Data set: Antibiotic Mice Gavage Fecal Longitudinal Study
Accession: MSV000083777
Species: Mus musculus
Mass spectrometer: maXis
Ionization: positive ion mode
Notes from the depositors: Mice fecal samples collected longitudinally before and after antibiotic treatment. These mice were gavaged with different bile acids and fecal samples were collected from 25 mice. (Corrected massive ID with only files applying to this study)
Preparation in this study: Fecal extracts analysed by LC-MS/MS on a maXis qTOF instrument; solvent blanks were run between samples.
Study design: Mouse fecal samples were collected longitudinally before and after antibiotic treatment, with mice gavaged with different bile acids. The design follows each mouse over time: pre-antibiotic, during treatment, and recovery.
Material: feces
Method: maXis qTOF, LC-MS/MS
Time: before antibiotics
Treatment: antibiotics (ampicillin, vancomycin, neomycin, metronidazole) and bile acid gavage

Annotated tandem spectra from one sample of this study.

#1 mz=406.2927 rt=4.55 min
strong (>30%): 370.2720 [C24H36NO2+ (loss of 2 H2O)] 388.2841 [C24H38NO3+ (loss of H2O)] 389.2893 406.2920 [C24H40NO4+ (precursor)]
medium (5-30%): 105.0674 107.0859 [C8H11+] 119.0869 [C9H11+] 131.0805 133.0998 [C10H13+] 135.0802 [C9H11O+] 135.1155 [C10H15+] 137.0957 [C9H13O+] 143.0859 [C11H11+] 145.0998 [C11H13+] 147.1173 [C11H15+] 157.1026 [C12H13+] 159.1159 [C12H15+] 171.1106 173.1278 175.1122 [C12H15O+] 175.1490 [C13H19+] 195.1373 [C12H19O2+] 197.1304 [C15H17+] 199.1466 [C15H19+] 200.1468 213.1648 [C16H21+] 225.1610 249.1832 [C16H25O2+] 252.1850 253.1934 259.1625 315.0467 331.0783 343.2713 353.2466 [C24H33O2+ (loss of 2 H2O + NH3)] 371.2596 [C24H35O3+ (loss of H2O + NH3)]
ID: Best ion formula, uncertain: C24H40NO4+.

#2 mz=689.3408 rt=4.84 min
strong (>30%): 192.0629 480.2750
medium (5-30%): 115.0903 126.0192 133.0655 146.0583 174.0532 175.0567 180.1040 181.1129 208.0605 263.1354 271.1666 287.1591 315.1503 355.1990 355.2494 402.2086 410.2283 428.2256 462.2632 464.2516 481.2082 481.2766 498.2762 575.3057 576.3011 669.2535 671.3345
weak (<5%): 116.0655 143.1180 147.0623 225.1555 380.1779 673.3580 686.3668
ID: Unknown.

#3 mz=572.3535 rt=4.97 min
strong (>30%): 136.0746 [C8H10NO+] 165.0559 [C9H9O3+] 182.0789 183.0830
medium (5-30%): 107.0861 [C8H11+] 110.0729 116.0761 120.0824 133.0994 [C10H13+] 135.1124 137.0780 148.0014 158.1123 161.0992 163.1372 166.0537 173.1187 [C9H17O3+] 182.0518 185.1314 [C14H17+] 191.1420 [C13H19O+] 199.1376 201.1282 [C14H17O+] 211.1468 [C16H19+] 227.1241 241.1561 [C17H21O+] 243.1249 281.1885 [C20H25O+] 317.1500 337.2526 [C24H33O+] 338.2579 355.2633 [C24H35O2+] 368.1553 373.2689 425.1467 518.3285 [C33H44NO4+ (loss of 3 H2O)] 533.3253
ID: Composition C33H50NO7+; not identified further. Likely class: Steroids and steroid derivatives.
Structure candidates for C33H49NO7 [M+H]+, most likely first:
- Tyr-CA, CC(CCC(=O)NC(Cc1ccc(O)cc1)C(=O)O)C1CCC2C3C(O)CC4CC(O)CCC4(C)C3CC(O)C12C (0.08)
- Tyr-aMCA, CC(CCC(=O)NC(Cc1ccc(O)cc1)C(=O)O)C1CCC2C3C(O)C(O)C4CC(O)CCC4(C)C3CCC12C (in silico) (0.04)
- other (0.88)

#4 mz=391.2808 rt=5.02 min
strong (>30%): 105.0699 [C8H9+] 119.0856 [C9H11+] 133.1004 [C10H13+] 135.1165 [C10H15+] 145.1004 [C11H13+] 147.1157 [C11H15+] 159.1162 [C12H15+] 161.1318 [C12H17+] 173.1302 185.1307 [C14H17+] 199.1469 [C15H19+] 213.1607 355.2596 [C24H35O2+ (loss of 2 H2O)]
medium (5-30%): 93.0693 [C7H9+] 95.0854 [C7H11+] 107.0851 [C8H11+] 109.1008 [C8H13+] 121.1005 [C9H13+] 131.0847 [C10H11+] 143.0852 [C11H11+] 149.1313 [C11H17+] 157.1003 [C12H13+] 160.1191 171.1153 [C13H15+] 175.1471 [C13H19+] 177.1263 [C12H17O+] 187.1468 [C14H19+] 193.1206 [C12H17O2+] 197.1325 [C15H17+] 201.1601 215.1755 227.1750 239.1763 254.2003 255.2049 356.2590
ID: Composition C24H39O4+; not identified further. Likely class: Steroids and steroid derivatives.

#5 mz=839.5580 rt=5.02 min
strong (>30%): 431.2726
medium (5-30%): 355.2583 [C22H36NaO2+] 373.2703 374.2726 429.2574 432.2769
ID: Composition C48H80NaO10+; not identified further. Likely class: Steroids and steroid derivatives.

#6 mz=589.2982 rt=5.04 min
strong (>30%): 464.2148 [C26H30N3O5+] 465.2202 [C30H29N2O3+] 466.2301 [C26H32N3O5+]
medium (5-30%): 180.0977 [C5H14N3O4+] 299.1364 300.1392 303.1657 [C12H23N4O5+] 333.1755 [C13H25N4O6+] 343.1602 [C14H23N4O6+] 344.1691 346.1868 348.2040 392.1999 393.2072 394.2126 405.2015 406.2044 421.2327 422.2338 462.1935 465.1691 467.2333 589.2953 [C33H41N4O6+ (precursor)]
weak (<5%): 193.0843 335.1836 349.2052 447.2014 [C25H27N4O4+] 447.2242
ID: Likely formula C33H40N4O6 ([M+H]+, ion C33H41N4O6+). Likely class: Tetrapyrroles and derivatives.
Structure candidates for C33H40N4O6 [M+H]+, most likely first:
- CC=C1C(=CC2=NC(=Cc3[nH]c(CC4NC(=O)C(CC)=C4C)c(C)c3CCC(=O)O)C(CCC(=O)O)=C2C)NC(=O)C1C (in silico) (0.12)
- other (0.88)

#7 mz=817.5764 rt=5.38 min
strong (>30%): 355.2601 [C24H35O2+] 373.2700 [C24H37O3+]
medium (5-30%): 356.2640 374.2741 407.2742 [C31H35+]
weak (<5%): 391.2809 [C24H39O4+]
ID: Composition C48H81O10+; not identified further. Likely class: Steroids and steroid derivatives.

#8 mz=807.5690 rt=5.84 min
strong (>30%): 415.2784 [C24H40NaO4+]
medium (5-30%): 413.2626 [C24H38NaO4+] 414.2639 416.2815 417.2839
ID: Composition C48H80NaO8+; not identified further. Likely class: Steroids and steroid derivatives.

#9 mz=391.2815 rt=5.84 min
strong (>30%): 145.1010 [C11H13+] 149.1317 [C11H17+] 185.1307 [C14H17+] 199.1474 [C15H19+] 215.1775 [C16H23+] 309.2557 [C23H33+ (loss of CH6O4)]
medium (5-30%): 105.0699 [C8H9+] 107.0730 107.0901 109.0995 [C8H13+] 119.0862 [C9H11+] 121.0993 131.0862 [C10H11+] 133.0986 135.1149 143.0877 146.1035 147.1152 [C11H15+] 157.1040 159.1154 [C12H15+] 161.1276 167.1038 173.1299 186.1328 187.1467 [C14H19+] 197.1271 200.1550 201.1609 211.1479 213.1616 [C16H21+] 227.1799 [C17H23+] 241.1570 245.1563 310.2535 337.2448 355.2623 [C24H35O2+ (loss of 2 H2O)]
ID: C24H38O4, [M+H]+: 12-Ketolithocholic acid or an isomer (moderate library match). CC(CCC(=O)O)C1CCC2C3CCC4CC(O)CCC4(C)C3CC(=O)C12C. Class: Lipids and lipid-like molecules > Steroids and steroid derivatives.

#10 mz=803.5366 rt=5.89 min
strong (>30%): 413.2630 [C24H38NaO4+]
medium (5-30%): 355.2610 357.2737 [C22H38NaO2+] 373.2706 391.2790 [C22H40NaO4+] 392.2833 414.2666 415.2760
weak (<5%): 374.2759
ID: Composition C48H76NaO8+; not identified further. Likely class: Steroids and steroid derivatives.

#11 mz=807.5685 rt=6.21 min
strong (>30%): 415.2778 [C24H40NaO4+]
medium (5-30%): 357.2761 358.2779 416.2819 433.2893
weak (<5%): 417.2837
ID: Composition C48H80NaO8+; not identified further. Likely class: Steroids and steroid derivatives.

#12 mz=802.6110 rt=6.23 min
strong (>30%): 357.2753 [C24H37O2+]
medium (5-30%): 339.2629 355.2612 [C24H35O2+] 358.2786 373.2705 [C24H37O3+] 375.2837 408.3073 410.3225 [C24H44NO4+] 413.2639 [C26H37O4+] 415.2766
ID: Composition C48H84NO8+; not identified further. This ion alone may not settle the call.

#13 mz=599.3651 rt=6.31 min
strong (>30%): 146.0602 [C9H8NO+] 174.0540 [C10H8NO2+] 192.0640 [C10H10NO3+] 355.2614
medium (5-30%): 162.0537 [C9H8NO2+] 175.0566 193.0670 245.1536 [C16H21O2+] 356.2621
weak (<5%): 147.0617
ID: Likely formula C34H47NO7 ([M+NH4]+, ion C34H51N2O7+). Likely class: Steroids and steroid derivatives.
Structure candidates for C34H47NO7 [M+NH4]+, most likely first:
- CC(CCC(=O)O)C1CCC2C3C(O)CC4CC(OC(=O)CC5C(=O)Nc6ccccc65)CCC4(C)C3CC(O)C12C (in silico) (0.15)
- other (0.85)

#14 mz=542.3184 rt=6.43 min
strong (>30%): 104.1060 [C5H14NO+] 146.9807 [C2H5NaO4P+] 483.2452 [C23H41NaO7P+ (loss of C3H9N)] 484.2467
medium (5-30%): 81.0676 86.0977 [C5H12N+] 105.1091 106.1184 110.1074 120.0795 127.0833 149.1308 160.0716 [C8H11NNaO+] 165.1396 166.0867 [C9H12NO2+] 177.0595 184.0728 185.0804 [C9H13O4+] 195.1456 201.1583 206.0327 215.1765 219.0986 [C11H16NaO3+] 221.0166 230.0616 297.2176 321.2492 337.2764 338.2812 344.0428 439.2119 483.1461 485.2601 [C23H43NaO7P+ (loss of C3H7N)] 505.3434 542.3226 [C26H50NNaO7P+ (precursor)]
weak (<5%): 161.1353
ID: Composition C26H50NNaO7P+; not identified further. Likely class: Glycerophospholipids.

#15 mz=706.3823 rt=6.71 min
strong (>30%): 706.3871 [C41H49FN7O3+ (precursor)]
medium (5-30%): 117.0873 133.1077 [C4H13N4O+] 145.0716 [C4H9N4O2+] 147.0207 [C4H4FN2O3+] 151.0670 [C8H8FN2+] 152.1089 [C6H15FNO2+] 173.1048 187.1507 [C11H20FO+] 195.0802 196.1092 213.1185 215.1470 219.0802 229.1326 236.1185 261.1870 279.2277 309.1342 311.1653 333.1994 336.1581 357.2752 393.2499 [C25H33N2O2+] 408.2271 417.2995 444.2043 448.2869 472.1456 569.2853 587.1823
ID: Formula only (level 4): C41H48FN7O3, [M+H]+.

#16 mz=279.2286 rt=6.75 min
strong (>30%): 91.0542 [C7H7+] 95.0845 [C7H11+]
medium (5-30%): 79.0541 [C6H7+] 81.0701 [C6H9+] 82.0718 93.0697 [C7H9+] 96.0879 105.0704 [C8H9+] 107.0833 119.0828 121.1013 [C9H13+] 123.1047 131.0850 [C10H11+] 133.1001 [C10H13+] 146.9623 159.1175 173.0483 176.0648 178.0730 219.0207
weak (<5%): 109.0997 [C8H13+] 145.0971 169.0606
ID: Composition C18H31O2+; not identified further. Likely class: Fatty Acyls.

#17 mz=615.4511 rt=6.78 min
strong (>30%): 319.2214 [C18H32NaO3+]
medium (5-30%): 277.0816 301.2132 317.2047 320.2224
weak (<5%): 119.0925 216.0759 319.1535 321.1784 341.2056 [C20H30NaO3+]
ID: Composition C36H64NaO6+; not identified further.

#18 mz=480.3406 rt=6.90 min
strong (>30%): 104.1060 [C5H14NO+] 124.9978 181.0264 184.0718 [C5H15NO4P+]
medium (5-30%): 84.0840 86.0960 [C5H12N+] 105.1078 110.0721 117.0725 120.0775 129.1026 144.1071 151.0157 [C4H8O4P+] 155.0070 165.0874 168.0579 169.1004 [C13H13+] 185.0751 190.1306 192.1372 [C12H18NO+] 194.1540 [C12H20NO+] 206.0367 232.2232 240.0979 [C8H19NO5P+] 241.1562 269.9991 306.2795 311.0986 319.2204 323.1964 [C15H32O5P+] 330.0783 357.1378
ID: Likely formula C24H50NO6P ([M+H]+, ion C24H51NO6P+). Likely class: Glycerophospholipids.
